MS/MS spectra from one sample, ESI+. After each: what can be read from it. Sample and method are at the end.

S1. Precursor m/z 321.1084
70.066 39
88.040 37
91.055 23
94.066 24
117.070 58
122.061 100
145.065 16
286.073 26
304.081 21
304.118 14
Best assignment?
Ion C15H17N2O6+; neutral C15H16N2O6, RDBE 9; structure open. RT 457 s.
Assigned peaks: 70.066: C4H8N+; 88.040: C3H6NO2+; 91.055: C7H7+; 94.066: C6H8N+; 117.070: C9H9+; 122.061: C7H8NO+; 145.065: C10H9O+; 286.073: C15H12NO5+ (H2O + NH3 lost)

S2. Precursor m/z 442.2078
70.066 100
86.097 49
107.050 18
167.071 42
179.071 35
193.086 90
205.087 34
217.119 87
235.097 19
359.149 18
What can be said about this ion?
The ion is C21H32NO9+. RT 457 s.
Assigned peaks: 107.050: C7H7O+; 167.071: C9H11O3+; 179.071: C10H11O3+; 193.086: C11H13O3+; 205.087: C12H13O3+; 235.097: C13H15O4+

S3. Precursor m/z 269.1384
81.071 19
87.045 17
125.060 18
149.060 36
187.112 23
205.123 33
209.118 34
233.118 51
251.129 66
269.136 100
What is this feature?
Not annotated. RT 459 s.

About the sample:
Species: Cyrtopodium glutiniferum
Instrument: Q Exactive Plus
Preparation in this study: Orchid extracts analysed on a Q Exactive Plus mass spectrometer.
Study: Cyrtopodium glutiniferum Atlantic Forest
